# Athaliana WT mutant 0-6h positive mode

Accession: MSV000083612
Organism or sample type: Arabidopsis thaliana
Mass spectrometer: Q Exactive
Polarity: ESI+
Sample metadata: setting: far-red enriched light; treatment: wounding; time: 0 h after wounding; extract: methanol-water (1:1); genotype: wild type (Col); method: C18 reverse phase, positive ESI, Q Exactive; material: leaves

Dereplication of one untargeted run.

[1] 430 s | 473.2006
67.0549   19 [C5H7+]
69.0341   16 [C4H5O+]
81.0340   19 [C5H5O+]
85.0289   28 [C4H5O2+]
91.0547   22 [C7H7+]
95.0859   45 [C7H11+]
105.0702   23 [C8H9+]
107.0858   16 [C8H11+]
119.0857   68 [C9H11+]
121.1013   24 [C9H13+]
127.0390   16 [C6H7O3+]
133.1013   30 [C10H13+]
135.1168   62 [C10H15+]
147.1167   37 [C11H15+]
149.0962   26 [C10H13O+]
161.1323   100 [C12H17+]
189.1273   66 [C13H17O+]
207.1376   22 [C13H19O2+]
ID: Likely formula C22H32O11 ([M+H]+, ion C22H33O11+). (p = 0.95)

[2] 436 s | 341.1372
94.0417   12 [C6H6O+•]
122.0364   26 [C7H6O2+•]
137.0596   100 [C8H9O2+]
175.0750   16 [C11H11O2+]
187.0753   28 [C12H11O2+]
202.0776   21 [C16H10+•]
203.0854   20 [C16H11+]
211.0751   20 [C14H11O2+]
219.0804   20 [C16H11O+]
227.0701   20 [C14H11O3+]
231.0799   19
239.0698   12
247.0753   12 [C17H11O2+ (C3H10O3 lost)]
248.0830   20 [C17H12O2+•]
263.1064   19 [C18H15O2+ (C2H6O3 lost)]
270.0882   13
271.0960   24
291.1010   44
ID: [M+H-H2O]+ of C20H22O6: pinoresinol, COc1cc(C2OCC3C(c4ccc(O)c(OC)c4)OCC23)ccc1O, or an isomer much like it. (p = 0.93).
Chance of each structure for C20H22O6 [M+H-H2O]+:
  0.46 pinoresinol, COc1cc(C2OCC3C(c4ccc(O)c(OC)c4)OCC23)ccc1O
  0.26 COc1ccc(C2OCC3C(c4ccc(OC)c(O)c4)OCC23)cc1O
  0.09 COc1ccc(C2OCC3C(c4ccc(O)c(OC)c4)OCC23)cc1O
  0.04 COc1cc(C2c3cc(O)c(OC)cc3CC3C(O)OCC23)ccc1O
  0.15 other

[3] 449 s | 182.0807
91.0547   12 [C7H7+ (C2H5NO3 lost)]
93.0704   6 [C7H9+ (C2H3NO3 lost)]
95.0496   8 [C6H7O+ (C3H5NO2 lost)]
108.0811   4 [C7H10N+ (C2H2O3 lost)]
136.0757   100 [C8H10NO+ (CH2O2 lost)]
164.0705   63 [C9H10NO2+ (H2O lost)]
ID: The ion is C9H12NO3+. (p = 1.00)

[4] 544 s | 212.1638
55.0549   62 [C4H7+]
57.0705   19 [C4H9+]
67.0549   38 [C5H7+]
69.0705   85 [C5H9+]
79.0548   29 [C6H7+]
81.0704   61 [C6H9+]
83.0861   65 [C6H11+]
88.9531   69
93.0703   41 [C7H9+]
95.0859   23 [C7H11+]
97.0651   18 [C6H9O+]
107.0858   28 [C8H11+]
111.0807   15 [C7H11O+]
149.1325   67 [C11H17+ (CH5NO2 lost)]
166.1590   100 [C11H20N+ (CH2O2 lost)]
167.1430   24 [C11H19O+ (CH3NO lost)]
184.1695   16 [C11H22NO+ (CO lost)]
212.1643   92 [C12H22NO2+ (precursor)]
ID: The ion is C12H22NO2+. (p = 1.00)

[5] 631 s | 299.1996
79.0547   13 [C6H7+]
81.0705   14 [C6H9+]
84.9603   13
91.0547   59 [C7H7+]
95.0497   8 [C6H7O+]
105.0703   27 [C8H9+]
115.0546   9 [C9H7+]
116.0624   33 [C9H8+•]
119.0859   22 [C9H11+]
129.0700   22 [C10H9+]
131.0856   55 [C10H11+]
143.0854   8 [C11H11+]
145.1012   12 [C11H13+]
159.0805   100 [C11H11O+]
171.1170   11 [C13H15+]
218.7554   14
281.1901   18 [C20H25O+ (H2O lost)]
299.2002   32 [C20H27O2+ (precursor)]
ID: The ion is C20H27O2+. (p = 1.00)

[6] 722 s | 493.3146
55.0549   13 [C4H7+]
67.0549   32 [C5H7+]
69.0704   9 [C5H9+]
79.0547   36 [C6H7+]
81.0704   100 [C6H9+]
91.0547   18 [C7H7+]
93.0703   18 [C7H9+]
95.0859   13 [C7H11+]
105.0702   17 [C8H9+]
107.0858   8 [C8H11+]
109.0650   8 [C7H9O+]
109.1014   15 [C8H13+]
119.0856   10 [C9H11+]
131.0855   10 [C10H11+]
145.1011   9 [C11H13+]
201.1118   22
275.2003   40 [C18H27O2+]
349.2365   8
ID: The ion is C28H45O7+. (p = 0.99)

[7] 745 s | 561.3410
55.0549   30 [C4H7+]
67.0548   73 [C5H7+]
69.0705   34 [C5H9+]
79.0548   91 [C6H7+]
81.0704   64 [C6H9+]
91.0547   75 [C7H7+]
93.0703   71 [C7H9+]
95.0495   29 [C6H7O+]
95.0858   30 [C7H11+]
105.0702   46 [C8H9+]
107.0494   23 [C7H7O+]
107.0857   33 [C8H11+]
117.0699   23 [C9H9+]
121.1013   24 [C9H13+]
131.0856   46 [C10H11+]
133.1011   24 [C10H13+]
149.0961   24 [C10H13O+]
275.2003   100 [C18H27O2+]
ID: The ion is C32H49O8+. (p = 0.99)

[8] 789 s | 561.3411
55.0549   27 [C4H7+]
67.0548   54 [C5H7+]
69.0704   22 [C5H9+]
79.0548   81 [C6H7+]
81.0704   100 [C6H9+]
83.0861   16 [C6H11+]
91.0546   66 [C7H7+]
93.0703   39 [C7H9+]
95.0496   23 [C6H7O+]
95.0859   27 [C7H11+]
105.0701   31 [C8H9+]
107.0858   19 [C8H11+]
109.0651   23 [C7H9O+]
119.0857   24 [C9H11+]
131.0856   21 [C10H11+]
133.1011   18 [C10H13+]
149.0961   22 [C10H13O+]
275.2003   24 [C18H27O2+]
ID: The ion is C32H49O8+. (p = 0.99)
